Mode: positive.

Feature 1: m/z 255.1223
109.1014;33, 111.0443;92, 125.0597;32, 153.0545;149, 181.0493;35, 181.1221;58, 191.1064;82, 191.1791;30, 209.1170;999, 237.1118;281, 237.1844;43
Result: Likely formula C13H18O5 ([M+H]+, ion C13H19O5+). RT 9.2 min.
Fragment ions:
237.1118 C13H17O4+ loss of H2O
209.1170 C12H17O3+ loss of CH2O2
191.1064 C12H15O2+ loss of CH2O2 + H2O
181.1221 C11H17O2+ loss of C2H2O3
153.0545 C8H9O3+
111.0443 C6H7O2+
Candidates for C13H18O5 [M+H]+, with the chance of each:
CC(=O)C(CC(=O)O)C1=C(O)CC(C)(C)CC1=O: 26%
CC1(C)CC(=O)C(=C(O)CCCC(=O)O)C(=O)C1: 22%
CC1(C)CC2(C)CC(=O)C1C(C(=O)O)C2C(=O)O: 9%
not listed: 43%

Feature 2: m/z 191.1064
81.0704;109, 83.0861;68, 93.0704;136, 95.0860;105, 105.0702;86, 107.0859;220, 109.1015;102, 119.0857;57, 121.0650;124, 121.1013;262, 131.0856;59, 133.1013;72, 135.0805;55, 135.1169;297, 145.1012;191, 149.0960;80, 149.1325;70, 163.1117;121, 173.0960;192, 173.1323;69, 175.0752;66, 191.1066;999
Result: Composition C12H15O2+; not identified further. RT 9.2 min.
Fragment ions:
191.1066 C12H15O2+ precursor
175.0752 C11H11O2+ loss of CH4
173.0960 C12H13O+ loss of H2O
163.1117 C11H15O+ loss of CO
149.0960 C10H13O+ loss of C2H2O
145.1012 C11H13+ loss of CH2O2
135.1169 C10H15+ loss of C2O2
135.0805 C9H11O+ loss of C3H4O
131.0856 C10H11+ loss of C2H4O2
121.0650 C8H9O+ loss of C4H6O
119.0857 C9H11+ loss of C3H4O2
109.1015 C8H13+ loss of C4H2O2
107.0859 C8H11+ loss of C4H4O2
105.0702 C8H9+ loss of C4H6O2
95.0860 C7H11+ loss of C5H4O2
93.0704 C7H9+ loss of C5H6O2
83.0861 C6H11+
81.0704 C6H9+

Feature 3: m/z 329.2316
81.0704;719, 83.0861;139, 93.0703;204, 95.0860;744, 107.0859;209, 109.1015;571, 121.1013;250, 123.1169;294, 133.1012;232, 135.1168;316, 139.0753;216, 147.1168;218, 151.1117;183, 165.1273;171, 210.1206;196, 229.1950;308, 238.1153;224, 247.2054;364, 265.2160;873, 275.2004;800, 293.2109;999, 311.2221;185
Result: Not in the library, but it fragments like a known compound (O=C(O)CCCCCCCCCCC(=O)CCCCC(=O)O) offset by +14.0157 = +CH2. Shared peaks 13, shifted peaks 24. Ion C18H33O5+, neutral C18H32O5. Reads as one more CH2 (methylated form or homolog). The formula is firmer than the structure. RT 9.2 min.
Fragment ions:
311.2221 C18H31O4+ loss of H2O
293.2109 C18H29O3+ loss of 2 H2O
275.2004 C18H27O2+ loss of 3 H2O
265.2160 C17H29O2+ loss of CH2O2 + H2O
247.2054 C17H27O+ loss of CH6O4
229.1950 C17H25+
165.1273 C11H17O+
151.1117 C10H15O+
147.1168 C11H15+
135.1168 C10H15+
123.1169 C9H15+
109.1015 C8H13+
107.0859 C8H11+
95.0860 C7H11+
93.0703 C7H9+
83.0861 C6H11+
81.0704 C6H9+

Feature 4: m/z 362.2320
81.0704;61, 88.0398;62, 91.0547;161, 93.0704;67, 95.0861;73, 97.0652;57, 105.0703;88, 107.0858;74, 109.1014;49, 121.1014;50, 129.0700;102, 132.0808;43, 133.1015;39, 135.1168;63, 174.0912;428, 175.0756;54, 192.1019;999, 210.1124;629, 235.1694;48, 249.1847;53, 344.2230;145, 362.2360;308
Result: Composition C21H32NO4+; not identified further. RT 9.2 min.
Fragment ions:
362.2360 C21H32NO4+ precursor
344.2230 C21H30NO3+ loss of H2O
249.1847 C16H25O2+
235.1694 C15H23O2+
210.1124 C11H16NO3+
192.1019 C11H14NO2+
175.0756 C11H11O2+
174.0912 C11H12NO+
135.1168 C10H15+
132.0808 C9H10N+
129.0700 C10H9+
109.1014 C8H13+
107.0858 C8H11+
105.0703 C8H9+
97.0652 C6H9O+
95.0861 C7H11+
93.0704 C7H9+
91.0547 C7H7+
88.0398 C3H6NO2+
81.0704 C6H9+

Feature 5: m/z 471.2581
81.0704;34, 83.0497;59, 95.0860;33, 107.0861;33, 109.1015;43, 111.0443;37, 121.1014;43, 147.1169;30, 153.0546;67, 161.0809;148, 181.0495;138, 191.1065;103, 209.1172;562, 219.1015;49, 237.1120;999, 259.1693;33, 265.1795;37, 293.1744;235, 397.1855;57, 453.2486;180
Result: Tentative composition C24H39O9+. RT 9.3 min.
Fragment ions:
453.2486 C24H37O8+ loss of H2O
397.1855 C20H29O8+ loss of C4H10O
293.1744 C17H25O4+
237.1120 C13H17O4+
219.1015 C13H15O3+
209.1172 C12H17O3+
191.1065 C12H15O2+
181.0495 C9H9O4+
161.0809 C7H13O4+
153.0546 C8H9O3+
109.1015 C8H13+
83.0497 C5H7O+

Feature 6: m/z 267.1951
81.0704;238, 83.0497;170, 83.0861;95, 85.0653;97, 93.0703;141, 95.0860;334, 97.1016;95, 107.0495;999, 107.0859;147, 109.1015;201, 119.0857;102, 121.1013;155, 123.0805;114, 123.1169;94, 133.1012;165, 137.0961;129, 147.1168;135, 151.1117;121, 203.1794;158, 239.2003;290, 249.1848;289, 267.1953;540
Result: Composition C16H27O3+; not identified further. RT 9.3 min.
Fragment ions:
267.1953 C16H27O3+ precursor
249.1848 C16H25O2+ loss of H2O
239.2003 C15H27O2+ loss of CO
203.1794 C15H23+ loss of CH2O2 + H2O
151.1117 C10H15O+
147.1168 C11H15+
137.0961 C9H13O+
123.1169 C9H15+
119.0857 C9H11+
109.1015 C8H13+
107.0859 C8H11+
107.0495 C7H7O+
97.1016 C7H13+
95.0860 C7H11+
93.0703 C7H9+
85.0653 C5H9O+
83.0861 C6H11+
83.0497 C5H7O+
81.0704 C6H9+

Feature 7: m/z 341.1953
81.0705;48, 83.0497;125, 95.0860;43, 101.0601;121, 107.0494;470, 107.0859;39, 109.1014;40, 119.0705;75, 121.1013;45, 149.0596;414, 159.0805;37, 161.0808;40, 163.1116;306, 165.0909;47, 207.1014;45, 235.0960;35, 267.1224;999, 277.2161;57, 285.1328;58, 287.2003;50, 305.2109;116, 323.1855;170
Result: Likely formula C18H28O6 ([M+H]+, ion C18H29O6+). RT 9.3 min.
Fragment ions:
323.1855 C18H27O5+ loss of H2O
267.1224 C14H19O5+ loss of C4H10O
207.1014 C12H15O3+
165.0909 C10H13O2+
163.1116 C11H15O+
149.0596 C9H9O2+
119.0705 C5H11O3+
109.1014 C8H13+
107.0494 C7H7O+
101.0601 C5H9O2+
95.0860 C7H11+
83.0497 C5H7O+
81.0705 C6H9+

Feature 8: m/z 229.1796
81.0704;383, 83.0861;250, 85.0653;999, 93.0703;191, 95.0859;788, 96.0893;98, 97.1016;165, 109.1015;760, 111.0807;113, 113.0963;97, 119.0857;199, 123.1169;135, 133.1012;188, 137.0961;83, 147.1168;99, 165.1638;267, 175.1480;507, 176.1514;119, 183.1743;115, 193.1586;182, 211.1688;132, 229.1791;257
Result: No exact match. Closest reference: Brassylic acid, O=C(O)CCCCCCCCCCCC(=O)O ([M+H-H2O]+ 227.1642), shifted by +2.0157 (+H2). (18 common, 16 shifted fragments) That gives C13H25O3+. Reads as two more hydrogens (a reduced form). The scaffold is a hypothesis. RT 9.3 min.
Fragment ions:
229.1791 C13H25O3+ precursor
211.1688 C13H23O2+ loss of H2O
193.1586 C13H21O+ loss of 2 H2O
183.1743 C12H23O+ loss of CH2O2
175.1480 C13H19+ loss of 3 H2O
165.1638 C12H21+ loss of CH2O2 + H2O
147.1168 C11H15+ loss of C2H10O3
123.1169 C9H15+
119.0857 C9H11+
113.0963 C7H13O+
111.0807 C7H11O+
109.1015 C8H13+
97.1016 C7H13+
95.0859 C7H11+
93.0703 C7H9+
85.0653 C5H9O+
83.0861 C6H11+
81.0704 C6H9+

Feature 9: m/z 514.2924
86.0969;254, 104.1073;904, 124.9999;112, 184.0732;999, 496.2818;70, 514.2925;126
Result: Level 3: LPC 18:5 | C26H44NO7P | [M+H]+. RT 9.3 min.
Fragment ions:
514.2925 C26H45NO7P+ precursor
496.2818 C26H43NO6P+ loss of H2O
184.0732 C5H15NO4P+
124.9999 C2H6O4P+
104.1073 C5H14NO+
86.0969 C5H12N+

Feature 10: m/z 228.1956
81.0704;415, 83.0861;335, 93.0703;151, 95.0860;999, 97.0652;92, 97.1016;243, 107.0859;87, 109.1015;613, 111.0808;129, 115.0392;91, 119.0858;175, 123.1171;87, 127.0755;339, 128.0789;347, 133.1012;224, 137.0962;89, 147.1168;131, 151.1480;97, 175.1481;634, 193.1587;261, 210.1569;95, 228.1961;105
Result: Composition C13H26NO2+; not identified further. RT 9.4 min.
Fragment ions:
228.1961 C13H26NO2+ precursor
193.1587 C13H21O+ loss of H2O + NH3
175.1481 C13H19+ loss of 2 H2O + NH3
151.1480 C11H19+ loss of C2H7NO2
147.1168 C11H15+ loss of C2H11NO2
127.0755 C7H11O2+
123.1171 C9H15+
119.0858 C9H11+
111.0808 C7H11O+
109.1015 C8H13+
107.0859 C8H11+
97.1016 C7H13+
97.0652 C6H9O+
95.0860 C7H11+
93.0703 C7H9+
83.0861 C6H11+
81.0704 C6H9+

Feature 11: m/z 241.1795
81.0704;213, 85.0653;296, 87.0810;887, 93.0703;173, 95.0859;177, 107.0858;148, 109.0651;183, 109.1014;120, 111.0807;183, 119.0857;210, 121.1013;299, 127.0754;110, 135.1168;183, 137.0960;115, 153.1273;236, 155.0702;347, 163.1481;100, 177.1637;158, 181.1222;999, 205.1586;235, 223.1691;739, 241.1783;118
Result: Composition C14H25O3+; not identified further. RT 9.4 min.
Fragment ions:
241.1783 C14H25O3+ precursor
223.1691 C14H23O2+ loss of H2O
205.1586 C14H21O+ loss of 2 H2O
181.1222 C11H17O2+ loss of C3H8O
177.1637 C13H21+ loss of CH2O2 + H2O
163.1481 C12H19+ loss of C2H6O3
155.0702 C8H11O3+ loss of C6H14
153.1273 C10H17O+ loss of C4H8O2
137.0960 C9H13O+
135.1168 C10H15+
127.0754 C7H11O2+
119.0857 C9H11+
111.0807 C7H11O+
109.1014 C8H13+
109.0651 C7H9O+
107.0858 C8H11+
95.0859 C7H11+
93.0703 C7H9+
87.0810 C5H11O+
85.0653 C5H9O+
81.0704 C6H9+

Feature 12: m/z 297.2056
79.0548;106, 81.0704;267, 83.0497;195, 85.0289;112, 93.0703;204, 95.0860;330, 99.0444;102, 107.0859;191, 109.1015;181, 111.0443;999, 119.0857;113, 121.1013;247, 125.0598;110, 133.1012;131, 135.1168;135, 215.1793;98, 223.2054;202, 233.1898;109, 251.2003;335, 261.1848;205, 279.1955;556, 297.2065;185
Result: Composition C17H29O4+; not identified further. RT 9.4 min.
Fragment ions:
297.2065 C17H29O4+ precursor
279.1955 C17H27O3+ loss of H2O
261.1848 C17H25O2+ loss of 2 H2O
251.2003 C16H27O2+ loss of CH2O2
233.1898 C16H25O+ loss of CH2O2 + H2O
223.2054 C15H27O+ loss of C2H2O3
215.1793 C16H23+ loss of CH6O4
135.1168 C10H15+
125.0598 C7H9O2+
119.0857 C9H11+
111.0443 C6H7O2+
109.1015 C8H13+
107.0859 C8H11+
99.0444 C5H7O2+
95.0860 C7H11+
93.0703 C7H9+
85.0289 C4H5O2+
83.0497 C5H7O+
81.0704 C6H9+
79.0548 C6H7+

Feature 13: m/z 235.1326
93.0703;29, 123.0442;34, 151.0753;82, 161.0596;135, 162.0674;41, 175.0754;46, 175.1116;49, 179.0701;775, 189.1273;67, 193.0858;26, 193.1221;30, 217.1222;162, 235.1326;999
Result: Composition C14H19O3+; not identified further. RT 9.4 min.
Fragment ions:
235.1326 C14H19O3+ precursor
217.1222 C14H17O2+ loss of H2O
189.1273 C13H17O+ loss of CH2O2
179.0701 C10H11O3+ loss of C4H8
175.1116 C12H15O+ loss of C2H4O2
175.0754 C11H11O2+ loss of C3H8O
161.0596 C10H9O2+ loss of C4H10O
151.0753 C9H11O2+ loss of C5H8O
123.0442 C7H7O2+

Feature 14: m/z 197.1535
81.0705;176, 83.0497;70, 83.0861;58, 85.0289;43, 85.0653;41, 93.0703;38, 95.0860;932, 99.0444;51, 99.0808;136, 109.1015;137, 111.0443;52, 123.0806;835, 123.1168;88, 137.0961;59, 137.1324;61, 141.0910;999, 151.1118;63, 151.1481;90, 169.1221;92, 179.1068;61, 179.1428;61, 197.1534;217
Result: Composition C12H21O2+; not identified further. RT 9.5 min.
Fragment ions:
197.1534 C12H21O2+ precursor
179.1428 C12H19O+ loss of H2O
169.1221 C10H17O2+ loss of C2H4
151.1481 C11H19+ loss of CH2O2
151.1118 C10H15O+ loss of C2H6O
141.0910 C8H13O2+ loss of C4H8
137.1324 C10H17+ loss of C2H4O2
137.0961 C9H13O+ loss of C3H8O
123.1168 C9H15+ loss of C3H6O2
111.0443 C6H7O2+ loss of C6H14
109.1015 C8H13+ loss of C4H8O2
99.0808 C6H11O+ loss of C6H10O
99.0444 C5H7O2+ loss of C7H14
95.0860 C7H11+
85.0653 C5H9O+
85.0289 C4H5O2+
83.0861 C6H11+
83.0497 C5H7O+
81.0705 C6H9+

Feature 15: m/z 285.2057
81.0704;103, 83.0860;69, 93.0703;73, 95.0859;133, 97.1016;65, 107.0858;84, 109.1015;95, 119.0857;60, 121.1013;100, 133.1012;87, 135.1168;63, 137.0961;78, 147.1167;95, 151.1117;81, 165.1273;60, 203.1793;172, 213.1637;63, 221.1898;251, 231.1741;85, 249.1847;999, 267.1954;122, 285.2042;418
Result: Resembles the [M+H-H2O]+ spectrum of FA 18:2;O3 (m/z 311.2217); the precursor differs by -C2H2. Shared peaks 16, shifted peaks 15. Ion formula C16H29O4+. The link is tentative. RT 9.5 min.
Fragment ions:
285.2042 C16H29O4+ precursor
267.1954 C16H27O3+ loss of H2O
249.1847 C16H25O2+ loss of 2 H2O
231.1741 C16H23O+ loss of 3 H2O
213.1637 C16H21+ loss of H8O4
203.1793 C15H23+ loss of CH6O4
165.1273 C11H17O+
151.1117 C10H15O+
147.1167 C11H15+
137.0961 C9H13O+
135.1168 C10H15+
119.0857 C9H11+
109.1015 C8H13+
107.0858 C8H11+
97.1016 C7H13+
95.0859 C7H11+
93.0703 C7H9+
83.0860 C6H11+
81.0704 C6H9+

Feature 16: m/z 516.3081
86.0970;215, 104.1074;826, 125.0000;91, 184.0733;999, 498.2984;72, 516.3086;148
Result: Lipid: LPC 18:4 (C26H46NO7P, [M+H]+). RT 9.5 min.
Fragment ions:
516.3086 C26H47NO7P+ precursor
498.2984 C26H45NO6P+ loss of H2O
184.0733 C5H15NO4P+
125.0000 C2H6O4P+
104.1074 C5H14NO+
86.0970 C5H12N+

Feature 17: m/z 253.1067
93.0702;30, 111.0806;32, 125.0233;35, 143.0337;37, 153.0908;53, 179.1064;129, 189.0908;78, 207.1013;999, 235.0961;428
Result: Likely formula C13H16O5 ([M+H]+, ion C13H17O5+). RT 9.5 min.
Fragment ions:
235.0961 C13H15O4+ loss of H2O
207.1013 C12H15O3+ loss of CH2O2
189.0908 C12H13O2+ loss of CH2O2 + H2O
179.1064 C11H15O2+ loss of C2H2O3
153.0908 C9H13O2+

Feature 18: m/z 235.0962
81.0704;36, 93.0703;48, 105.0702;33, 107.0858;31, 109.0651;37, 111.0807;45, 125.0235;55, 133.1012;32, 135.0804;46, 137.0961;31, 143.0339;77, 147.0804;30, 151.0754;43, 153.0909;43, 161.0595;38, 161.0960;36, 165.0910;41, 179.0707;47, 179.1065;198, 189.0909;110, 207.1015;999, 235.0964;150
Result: Composition C13H15O4+; not identified further. Possibly an in-source product of scan 17. RT 9.5 min.
Fragment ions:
235.0964 C13H15O4+ precursor
207.1015 C12H15O3+ loss of CO
189.0909 C12H13O2+ loss of CH2O2
179.1065 C11H15O2+ loss of C2O2
179.0707 C10H11O3+ loss of C3H4O
165.0910 C10H13O2+ loss of C3H2O2
153.0909 C9H13O2+ loss of C4H2O2
151.0754 C9H11O2+ loss of C4H4O2
143.0339 C6H7O4+ loss of C7H8
135.0804 C9H11O+
125.0235 C6H5O3+
111.0807 C7H11O+
93.0703 C7H9+

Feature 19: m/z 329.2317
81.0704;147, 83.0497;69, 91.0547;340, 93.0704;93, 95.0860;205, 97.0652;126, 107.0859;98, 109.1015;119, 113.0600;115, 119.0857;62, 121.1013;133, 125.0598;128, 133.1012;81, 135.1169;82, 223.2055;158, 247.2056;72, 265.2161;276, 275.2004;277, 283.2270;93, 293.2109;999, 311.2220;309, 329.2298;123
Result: Composition C18H33O5+; not identified further. RT 9.6 min.
Fragment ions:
329.2298 C18H33O5+ precursor
311.2220 C18H31O4+ loss of H2O
293.2109 C18H29O3+ loss of 2 H2O
283.2270 C17H31O3+ loss of CH2O2
275.2004 C18H27O2+ loss of 3 H2O
265.2161 C17H29O2+ loss of CH2O2 + H2O
247.2056 C17H27O+ loss of CH6O4
223.2055 C15H27O+
135.1169 C10H15+
125.0598 C7H9O2+
119.0857 C9H11+
113.0600 C6H9O2+
109.1015 C8H13+
107.0859 C8H11+
97.0652 C6H9O+
95.0860 C7H11+
93.0704 C7H9+
91.0547 C7H7+
83.0497 C5H7O+
81.0704 C6H9+

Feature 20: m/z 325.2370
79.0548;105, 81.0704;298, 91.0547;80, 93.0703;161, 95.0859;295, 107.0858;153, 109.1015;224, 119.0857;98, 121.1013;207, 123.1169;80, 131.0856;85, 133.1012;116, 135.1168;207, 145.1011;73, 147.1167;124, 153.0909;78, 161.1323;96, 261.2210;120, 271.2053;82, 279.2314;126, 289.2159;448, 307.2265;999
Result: Composition C19H33O4+; not identified further. RT 9.6 min.
Fragment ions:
307.2265 C19H31O3+ loss of H2O
289.2159 C19H29O2+ loss of 2 H2O
271.2053 C19H27O+ loss of 3 H2O
261.2210 C18H29O+ loss of CH2O2 + H2O
161.1323 C12H17+
153.0909 C9H13O2+
147.1167 C11H15+
145.1011 C11H13+
135.1168 C10H15+
131.0856 C10H11+
123.1169 C9H15+
119.0857 C9H11+
109.1015 C8H13+
107.0858 C8H11+
95.0859 C7H11+
93.0703 C7H9+
91.0547 C7H7+
81.0704 C6H9+
79.0548 C6H7+

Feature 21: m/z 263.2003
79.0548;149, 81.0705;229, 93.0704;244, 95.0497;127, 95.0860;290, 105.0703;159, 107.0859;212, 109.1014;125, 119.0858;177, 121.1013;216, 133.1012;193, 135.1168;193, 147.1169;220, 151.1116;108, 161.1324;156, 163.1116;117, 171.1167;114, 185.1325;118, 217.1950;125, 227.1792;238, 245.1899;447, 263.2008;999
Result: Composition C17H27O2+; not identified further. Possibly formed in the source. RT 9.6 min.
Fragment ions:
263.2008 C17H27O2+ precursor
245.1899 C17H25O+ loss of H2O
227.1792 C17H23+ loss of 2 H2O
217.1950 C16H25+ loss of CH2O2
185.1325 C14H17+ loss of C3H10O2
163.1116 C11H15O+
161.1324 C12H17+
151.1116 C10H15O+
147.1169 C11H15+
135.1168 C10H15+
119.0858 C9H11+
109.1014 C8H13+
107.0859 C8H11+
105.0703 C8H9+
95.0860 C7H11+
95.0497 C6H7O+
93.0704 C7H9+
81.0705 C6H9+
79.0548 C6H7+

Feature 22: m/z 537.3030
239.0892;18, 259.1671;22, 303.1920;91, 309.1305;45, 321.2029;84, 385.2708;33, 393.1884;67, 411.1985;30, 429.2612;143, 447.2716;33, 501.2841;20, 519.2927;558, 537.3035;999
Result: Likely formula C27H46O9 ([M+Na]+, ion C27H46NaO9+). RT 9.6 min.
Fragment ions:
537.3035 C27H46NaO9+ precursor
519.2927 C27H44NaO8+ loss of H2O
447.2716 C24H40NaO6+ loss of C3H6O3
429.2612 C24H38NaO5+
393.1884 C19H30NaO7+
309.1305 C14H22NaO6+
259.1671 C15H24NaO2+

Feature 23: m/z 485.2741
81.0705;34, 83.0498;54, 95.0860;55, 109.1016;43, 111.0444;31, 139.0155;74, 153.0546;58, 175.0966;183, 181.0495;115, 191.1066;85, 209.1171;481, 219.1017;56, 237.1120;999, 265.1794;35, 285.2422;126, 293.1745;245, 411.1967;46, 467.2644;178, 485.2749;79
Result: Tentative composition C25H41O9+. RT 9.6 min.
Fragment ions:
485.2749 C25H41O9+ precursor
467.2644 C25H39O8+ loss of H2O
293.1745 C17H25O4+
285.2422 C17H33O3+
237.1120 C13H17O4+
219.1017 C13H15O3+
209.1171 C12H17O3+
191.1066 C12H15O2+
181.0495 C9H9O4+
175.0966 C8H15O4+
153.0546 C8H9O3+
109.1016 C8H13+
95.0860 C7H11+
83.0498 C5H7O+

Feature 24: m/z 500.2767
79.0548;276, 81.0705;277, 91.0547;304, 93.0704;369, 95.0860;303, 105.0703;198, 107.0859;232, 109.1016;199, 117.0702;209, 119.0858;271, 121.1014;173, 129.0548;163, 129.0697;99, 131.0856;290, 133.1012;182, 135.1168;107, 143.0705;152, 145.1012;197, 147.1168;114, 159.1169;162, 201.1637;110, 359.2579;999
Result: [M+H]+ of LPE 20:5, C25H42NO7P (rule-based lipid annotation). RT 9.6 min.
Fragment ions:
359.2579 C23H35O3+
201.1637 C15H21+
159.1169 C12H15+
147.1168 C11H15+
145.1012 C11H13+
143.0705 C7H11O3+
135.1168 C10H15+
131.0856 C10H11+
129.0697 C10H9+
129.0548 C6H9O3+
119.0858 C9H11+
117.0702 C9H9+
109.1016 C8H13+
107.0859 C8H11+
105.0703 C8H9+
95.0860 C7H11+
93.0704 C7H9+
91.0547 C7H7+
81.0705 C6H9+
79.0548 C6H7+

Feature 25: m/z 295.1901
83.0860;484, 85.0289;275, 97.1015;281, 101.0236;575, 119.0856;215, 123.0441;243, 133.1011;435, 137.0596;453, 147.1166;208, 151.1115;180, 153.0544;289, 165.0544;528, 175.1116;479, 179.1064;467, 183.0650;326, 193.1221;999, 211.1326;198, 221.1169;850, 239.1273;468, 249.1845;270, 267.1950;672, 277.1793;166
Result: Composition C17H27O4+; not identified further. RT 9.7 min.
Fragment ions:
267.1950 C16H27O3+ loss of CO
249.1845 C16H25O2+ loss of CH2O2
239.1273 C13H19O4+ loss of C4H8
221.1169 C13H17O3+ loss of C4H10O
211.1326 C12H19O3+ loss of C5H8O
193.1221 C12H17O2+
183.0650 C9H11O4+
179.1064 C11H15O2+
175.1116 C12H15O+
165.0544 C9H9O3+
153.0544 C8H9O3+
151.1115 C10H15O+
147.1166 C11H15+
137.0596 C8H9O2+
123.0441 C7H7O2+
119.0856 C9H11+
101.0236 C4H5O3+
97.1015 C7H13+
85.0289 C4H5O2+
83.0860 C6H11+

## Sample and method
Source given for the study: environmental samples
MS platform: Q Exactive
Dose: 10 ng
Time: 20 h
Material: seawater extracted on PPL resin
Storage ph: 7
Treatment: xenobiotic mix spike
Setting: coastal seawater pier
Dataset: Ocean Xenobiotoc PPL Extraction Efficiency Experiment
